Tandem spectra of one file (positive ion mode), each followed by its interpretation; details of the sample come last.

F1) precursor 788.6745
788.6694 (100%) C49H90NO6+ (precursor)
491.4062 (12%) C31H55O4+
493.4216 (10%) C31H57O4+
489.3913 (8%) C31H53O4+
601.5147 (7%) C39H69O4+
599.4991 (7%) C39H67O4+
771.6422 (6%)
774.6694 (4%)
184.0725 (4%)
573.4844 (3%) C37H65O4+
571.4692 (3%) C37H63O4+
517.4228 (3%) C33H57O4+
543.4370 (2%) C35H59O4+
515.4078 (2%) C33H55O4+
-> Lipid: TG 46:4 (C49H86O6, [M+NH4]+). Observed at 9.5 min.

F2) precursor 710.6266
710.6278 (100%) C43H84NO6+ (precursor)
493.4242 (32%) C31H57O4+
521.4553 (26%) C33H61O4+
411.3467 (21%) C25H47O4+
689.5679 (19%)
465.3933 (11%) C29H53O4+
439.3780 (10%) C27H51O4+
369.3516 (8%) C27H45+
437.3631 (8%) C27H49O4+
549.4846 (7%) C35H65O4+
467.4084 (6%) C29H55O4+
692.6335 (2%)
693.5972 (1%)
647.6523 (1%)
-> Level 3: TG 40:1 | C43H80O6 | [M+NH4]+. Observed at 9.2 min.

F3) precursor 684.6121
467.4084 (100%) C29H55O4+
684.6118 (100%) C41H82NO6+ (precursor)
439.3777 (58%) C27H51O4+
495.4399 (16%) C31H59O4+
411.3460 (14%) C25H47O4+
646.6448 (3%)
183.1739 (3%)
-> [M+NH4]+ of TG 38:0, C41H78O6 (rule-based lipid annotation). Observed at 9.1 min.

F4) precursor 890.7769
855.7383 (100%) C55H99O6+ (H2O + NH3 lost)
890.7747 (47%) C55H104NO7+ (precursor)
599.5011 (26%)
577.5172 (23%) C37H69O4+
573.4860 (21%) C37H65O4+
261.2212 (9%) C18H29O+
837.7280 (7%) C55H97O5+ (2 H2O + NH3 lost)
575.5013 (3%)
601.5159 (3%)
829.7233 (2%)
864.7548 (2%)
243.2104 (2%)
-> Ion C55H104NO7+, likely [M+NH4]+ of C55H100O7; structure open. Confidence 0.99. Observed at 9.3 min.

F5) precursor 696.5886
369.3518 (100%) C27H45+
696.5908 (53%) C45H78NO4+ (precursor)
311.2219 (11%) C18H31O4+
293.2110 (6%) C18H29O3+
679.5624 (5%) C45H75O4+ (NH3 lost)
661.6105 (4%)
161.1322 (3%)
147.1168 (2%)
243.2106 (2%)
-> Ion C45H78NO4+, likely [M+NH4]+ of C45H74O4; structure open. Confidence 0.99. Observed at 9.4 min.

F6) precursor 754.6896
754.6862 (100%) C46H92NO6+ (precursor)
88.1128 (44%)
725.6458 (38%)
710.6305 (30%) C43H84NO6+ (C3H8 lost)
493.4251 (20%)
725.5473 (17%)
521.4522 (14%)
551.5029 (12%) C35H67O4+
523.4686 (11%) C33H63O4+
411.3456 (8%) C25H47O4+
439.3773 (7%) C27H51O4+
465.3951 (6%)
467.4061 (5%) C29H55O4+
549.4921 (5%)
-> The ion is C46H92NO6+. Confidence 0.96. Observed at 9.2 min.

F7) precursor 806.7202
575.4998 (100%) C37H67O4+
777.6689 (36%)
741.5963 (31%)
777.5939 (29%)
702.6000 (19%)
88.1135 (18%)
603.5314 (16%) C39H71O4+
184.0727 (15%) C9H12O4+•
577.5169 (14%) C37H69O4+
549.4872 (13%) C35H65O4+
547.4676 (11%)
495.4401 (10%) C31H59O4+
521.4517 (7%)
533.4164 (6%)
-> Formula only (level 4): ion C50H96NO6+; adduct uncertain. Observed at 9.3 min.

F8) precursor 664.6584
646.6472 (100%) C43H84NO2+ (H2O lost)
278.2843 (32%) C19H36N+
664.6577 (21%) C43H86NO3+ (precursor)
628.6368 (9%) C43H82NO+ (2 H2O lost)
634.6458 (7%) C42H84NO2+ (CH2O lost)
264.2680 (5%) C18H34N+
296.2941 (5%) C19H38NO+
652.6563 (4%)
266.2835 (3%)
616.6375 (3%)
-> Ion C43H86NO3+, likely [M+H]+ of C43H85NO3; structure open. Likely class: Sphingolipids. Confidence 0.99. Observed at 9.1 min.

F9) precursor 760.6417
760.6375 (100%) C47H86NO6+ (precursor)
184.0730 (57%)
737.6008 (28%)
463.3771 (16%) C29H51O4+
465.3914 (15%) C29H53O4+
599.5018 (12%) C39H67O4+
743.6174 (9%) C47H83O6+ (NH3 lost)
461.3602 (9%) C29H49O4+
573.4858 (8%) C37H65O4+
601.5208 (8%) C39H69O4+
722.6246 (8%) C44H84NO6+ (C3H2 lost)
489.3917 (5%) C31H53O4+
722.7092 (5%)
487.3763 (5%) C31H51O4+
-> triacylglycerol; TG 44:4; C47H82O6; [M+NH4]+. Observed at 9.2 min.

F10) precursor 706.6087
369.3516 (100%) C27H45+
671.5741 (24%) C47H75O2+ (H2O + NH3 lost)
679.6129 (19%)
706.6099 (15%) C47H80NO3+ (precursor)
367.3349 (6%) C27H43+
644.6380 (6%)
661.6677 (4%)
303.2317 (4%)
161.1320 (2%)
147.1168 (2%)
-> Lipid CE 20:4;O (C47H76O3, [M+NH4]+); chains and positions are not fixed. Confidence 0.97. Observed at 9.3 min.

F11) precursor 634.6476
634.6467 (100%) C42H84NO2+ (precursor)
616.6346 (21%) C42H82NO+ (H2O lost)
266.2840 (18%) C18H36N+
368.3858 (6%)
284.2949 (4%) C18H38NO+
617.4363 (4%)
266.3084 (1%)
280.3187 (1%)
88.1142 (1%)
616.6725 (1%)
-> The ion is C42H84NO2+. Confidence 1.00. Observed at 9.1 min.
Ranked candidates for C42H83NO2 [M+H]+: N-[(E,2S,3R)-3-hydroxyoctadec-4-en-2-yl]tetracosanamide, CCCCCCCCCCCCCC=CC(O)C(C)NC(=O)CCCCCCCCCCCCCCCCCCCCCCC (0.30) | other (0.70)

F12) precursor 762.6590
762.6581 (100%) C47H88NO6+ (precursor)
489.3931 (14%) C31H53O4+
575.5020 (13%) C37H67O4+
467.4087 (13%) C29H55O4+
465.3928 (12%) C29H53O4+
573.4856 (7%) C37H65O4+
463.3771 (6%) C29H51O4+
745.6287 (5%) C47H85O6+ (NH3 lost)
517.4238 (4%) C33H57O4+
601.5173 (4%) C39H69O4+
545.4547 (4%) C35H61O4+
603.5330 (3%) C39H71O4+
491.4081 (2%) C31H55O4+
547.4720 (2%) C35H63O4+
-> triacylglycerol; TG 44:3; C47H84O6; [M+NH4]+. Observed at 9.4 min.

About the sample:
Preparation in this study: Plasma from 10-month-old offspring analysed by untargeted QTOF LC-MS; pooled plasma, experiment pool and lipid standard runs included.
Sample metadata: run type: pooled QC
Title: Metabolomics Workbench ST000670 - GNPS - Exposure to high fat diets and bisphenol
